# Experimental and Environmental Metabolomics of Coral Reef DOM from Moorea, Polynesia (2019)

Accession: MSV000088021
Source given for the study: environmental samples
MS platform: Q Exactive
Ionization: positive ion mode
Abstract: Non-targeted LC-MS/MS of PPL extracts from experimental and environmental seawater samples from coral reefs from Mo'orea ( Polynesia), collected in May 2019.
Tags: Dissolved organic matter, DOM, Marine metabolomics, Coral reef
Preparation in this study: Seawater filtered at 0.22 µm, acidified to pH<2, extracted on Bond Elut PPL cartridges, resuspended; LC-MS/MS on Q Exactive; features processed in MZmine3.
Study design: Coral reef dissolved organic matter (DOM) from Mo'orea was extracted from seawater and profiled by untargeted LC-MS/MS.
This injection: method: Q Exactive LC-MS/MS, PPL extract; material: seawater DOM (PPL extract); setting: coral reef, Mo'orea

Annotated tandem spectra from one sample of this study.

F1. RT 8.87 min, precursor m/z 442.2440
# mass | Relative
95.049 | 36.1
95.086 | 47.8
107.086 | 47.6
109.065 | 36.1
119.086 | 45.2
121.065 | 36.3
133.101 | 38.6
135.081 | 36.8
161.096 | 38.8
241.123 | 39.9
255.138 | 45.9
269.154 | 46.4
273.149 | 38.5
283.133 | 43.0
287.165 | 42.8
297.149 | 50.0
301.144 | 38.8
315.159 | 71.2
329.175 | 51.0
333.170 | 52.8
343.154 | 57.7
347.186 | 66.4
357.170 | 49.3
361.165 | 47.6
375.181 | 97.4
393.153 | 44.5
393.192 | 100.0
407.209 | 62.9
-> Likely formula C22H32O8 ([M+NH4]+, ion C22H36NO8+).
Peak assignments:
  393.192 C21H29O7+ loss of CH7NO
  375.181 C21H27O6+ loss of CH9NO2
  361.165 C20H25O6+ loss of C2H11NO2
  357.170 C21H25O5+ loss of CH11NO3
  347.186 C20H27O5+ loss of C2H9NO3
  343.154 C20H23O5+ loss of C2H13NO3
  333.170 C19H25O5+
  329.175 C20H25O4+
  315.159 C19H23O4+
  297.149 C19H21O3+
  241.123 C16H17O2+
  161.096 C11H13O+
  135.081 C9H11O+
  133.101 C10H13+
  121.065 C8H9O+
  119.086 C9H11+
  109.065 C7H9O+
  107.086 C8H11+
  95.086 C7H11+
  95.049 C6H7O+

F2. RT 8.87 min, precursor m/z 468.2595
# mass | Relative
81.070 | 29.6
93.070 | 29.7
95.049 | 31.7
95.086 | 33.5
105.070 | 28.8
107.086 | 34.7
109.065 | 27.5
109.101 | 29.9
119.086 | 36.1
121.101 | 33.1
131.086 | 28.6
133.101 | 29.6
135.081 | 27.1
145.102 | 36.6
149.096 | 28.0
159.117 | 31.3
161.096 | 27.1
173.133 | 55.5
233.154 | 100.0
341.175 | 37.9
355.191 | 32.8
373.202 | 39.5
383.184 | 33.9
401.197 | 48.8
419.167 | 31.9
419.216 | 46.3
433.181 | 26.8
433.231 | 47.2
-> Likely formula C24H34O8 ([M+NH4]+, ion C24H38NO8+).
Peak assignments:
  401.197 C23H29O6+ loss of CH9NO2
  373.202 C22H29O5+ loss of C2H9NO3
  355.191 C22H27O4+
  341.175 C21H25O4+
  233.154 C15H21O2+
  173.133 C13H17+
  161.096 C11H13O+
  159.117 C12H15+
  149.096 C10H13O+
  145.102 C11H13+
  135.081 C9H11O+
  133.101 C10H13+
  131.086 C10H11+
  121.101 C9H13+
  119.086 C9H11+
  109.101 C8H13+
  109.065 C7H9O+
  107.086 C8H11+
  105.070 C8H9+
  95.086 C7H11+
  95.049 C6H7O+
  93.070 C7H9+
  81.070 C6H9+

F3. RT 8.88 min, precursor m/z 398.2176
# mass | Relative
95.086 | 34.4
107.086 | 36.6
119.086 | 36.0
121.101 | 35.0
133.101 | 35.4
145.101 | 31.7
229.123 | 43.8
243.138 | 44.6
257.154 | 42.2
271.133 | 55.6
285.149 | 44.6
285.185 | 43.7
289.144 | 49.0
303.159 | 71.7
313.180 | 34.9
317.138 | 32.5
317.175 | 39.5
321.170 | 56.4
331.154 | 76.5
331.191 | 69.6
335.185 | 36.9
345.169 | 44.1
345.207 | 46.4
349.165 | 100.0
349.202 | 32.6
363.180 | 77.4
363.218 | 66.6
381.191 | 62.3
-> Likely formula C20H28O7 ([M+NH4]+, ion C20H32NO7+).
Peak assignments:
  381.191 C20H29O7+ loss of NH3
  363.180 C20H27O6+ loss of H2O + NH3
  349.165 C19H25O6+ loss of CH7NO
  345.169 C20H25O5+ loss of 2 H2O + NH3
  335.185 C19H27O5+ loss of CH5NO2
  331.154 C19H23O5+ loss of CH9NO2
  321.170 C18H25O5+ loss of C2H7NO2
  317.175 C19H25O4+ loss of CH7NO3
  317.138 C18H21O5+ loss of C2H11NO2
  303.159 C18H23O4+ loss of C2H9NO3
  289.144 C17H21O4+
  285.185 C19H25O2+
  285.149 C18H21O3+
  271.133 C17H19O3+
  257.154 C17H21O2+
  145.101 C11H13+
  133.101 C10H13+
  121.101 C9H13+
  119.086 C9H11+
  107.086 C8H11+
  95.086 C7H11+

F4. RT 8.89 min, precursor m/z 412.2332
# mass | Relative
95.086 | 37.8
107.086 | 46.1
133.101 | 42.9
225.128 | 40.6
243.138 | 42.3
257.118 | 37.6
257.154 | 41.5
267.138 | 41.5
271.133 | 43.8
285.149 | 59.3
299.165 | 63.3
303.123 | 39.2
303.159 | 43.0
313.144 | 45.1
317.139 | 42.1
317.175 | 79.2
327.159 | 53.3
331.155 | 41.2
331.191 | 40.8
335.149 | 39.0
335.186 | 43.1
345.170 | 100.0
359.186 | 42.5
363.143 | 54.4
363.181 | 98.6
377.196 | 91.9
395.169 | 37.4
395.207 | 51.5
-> Likely formula C21H30O7 ([M+NH4]+, ion C21H34NO7+).
Peak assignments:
  395.207 C21H31O7+ loss of NH3
  377.196 C21H29O6+ loss of H2O + NH3
  363.181 C20H27O6+ loss of CH7NO
  359.186 C21H27O5+ loss of 2 H2O + NH3
  345.170 C20H25O5+ loss of CH9NO2
  335.186 C19H27O5+ loss of C2H7NO2
  335.149 C18H23O6+ loss of C3H11NO
  331.191 C20H27O4+ loss of CH7NO3
  331.155 C19H23O5+ loss of C2H11NO2
  327.159 C20H23O4+ loss of CH11NO3
  317.175 C19H25O4+ loss of C2H9NO3
  317.139 C18H21O5+ loss of C3H13NO2
  313.144 C19H21O4+ loss of C2H13NO3
  303.159 C18H23O4+
  299.165 C19H23O3+
  285.149 C18H21O3+
  267.138 C18H19O2+
  225.128 C16H17O+
  133.101 C10H13+
  107.086 C8H11+
  95.086 C7H11+

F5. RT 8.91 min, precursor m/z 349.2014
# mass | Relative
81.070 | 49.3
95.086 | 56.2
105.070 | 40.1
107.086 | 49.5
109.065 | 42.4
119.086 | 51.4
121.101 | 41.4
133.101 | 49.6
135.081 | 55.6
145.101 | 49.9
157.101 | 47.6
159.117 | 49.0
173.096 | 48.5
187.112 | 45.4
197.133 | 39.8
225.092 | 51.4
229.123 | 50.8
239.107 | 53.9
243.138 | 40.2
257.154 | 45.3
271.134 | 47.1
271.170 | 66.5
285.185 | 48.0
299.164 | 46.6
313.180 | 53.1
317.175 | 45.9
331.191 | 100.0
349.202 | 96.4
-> Ion formula C20H29O5+; adduct and structure open.
Peak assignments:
  349.202 C20H29O5+ (precursor)
  331.191 C20H27O4+ loss of H2O
  317.175 C19H25O4+ loss of CH4O
  313.180 C20H25O3+ loss of 2 H2O
  299.164 C19H23O3+ loss of CH6O2
  285.185 C19H25O2+ loss of CH2O2 + H2O
  271.170 C18H23O2+ loss of C2H6O3
  271.134 C17H19O3+ loss of C3H10O2
  257.154 C17H21O2+ loss of C3H8O3
  243.138 C16H19O2+
  229.123 C15H17O2+
  197.133 C15H17+
  187.112 C13H15O+
  173.096 C12H13O+
  159.117 C12H15+
  157.101 C12H13+
  145.101 C11H13+
  135.081 C9H11O+
  133.101 C10H13+
  121.101 C9H13+
  119.086 C9H11+
  109.065 C7H9O+
  107.086 C8H11+
  105.070 C8H9+
  95.086 C7H11+
  81.070 C6H9+

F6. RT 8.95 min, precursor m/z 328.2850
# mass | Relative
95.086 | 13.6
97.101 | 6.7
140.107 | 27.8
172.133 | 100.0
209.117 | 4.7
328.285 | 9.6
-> Ion formula C19H38NO3+; adduct and structure open.
Peak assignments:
  328.285 C19H38NO3+ (precursor)
  172.133 C9H18NO2+
  140.107 C8H14NO+
  97.101 C7H13+
  95.086 C7H11+

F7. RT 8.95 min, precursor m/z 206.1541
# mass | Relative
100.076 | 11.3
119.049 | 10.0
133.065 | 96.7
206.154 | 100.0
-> Likely formula C13H19NO ([M+H]+, ion C13H20NO+). Likely class: Benzene and substituted derivatives.
Peak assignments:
  206.154 C13H20NO+ (precursor)
  133.065 C9H9O+ loss of C4H11N
  119.049 C8H7O+ loss of C5H13N
  100.076 C5H10NO+

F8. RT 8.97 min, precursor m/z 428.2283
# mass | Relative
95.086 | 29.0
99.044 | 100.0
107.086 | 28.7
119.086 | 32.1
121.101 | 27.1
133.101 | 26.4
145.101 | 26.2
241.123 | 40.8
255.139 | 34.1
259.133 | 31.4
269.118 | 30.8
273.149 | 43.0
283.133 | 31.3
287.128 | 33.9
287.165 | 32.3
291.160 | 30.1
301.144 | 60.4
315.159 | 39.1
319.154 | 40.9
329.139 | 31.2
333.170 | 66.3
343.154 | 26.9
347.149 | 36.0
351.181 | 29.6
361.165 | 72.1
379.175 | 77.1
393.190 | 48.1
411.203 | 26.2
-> Likely formula C21H30O8 ([M+NH4]+, ion C21H34NO8+).
Peak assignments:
  393.190 C21H29O7+ loss of H2O + NH3
  379.175 C20H27O7+ loss of CH7NO
  361.165 C20H25O6+ loss of CH9NO2
  351.181 C19H27O6+ loss of C2H7NO2
  347.149 C19H23O6+ loss of C2H11NO2
  343.154 C20H23O5+ loss of CH11NO3
  333.170 C19H25O5+ loss of C2H9NO3
  329.139 C19H21O5+ loss of C2H13NO3
  319.154 C18H23O5+
  315.159 C19H23O4+
  301.144 C18H21O4+
  291.160 C17H23O4+
  287.165 C18H23O3+
  283.133 C18H19O3+
  145.101 C11H13+
  133.101 C10H13+
  121.101 C9H13+
  119.086 C9H11+
  107.086 C8H11+
  99.044 C5H7O2+
  95.086 C7H11+
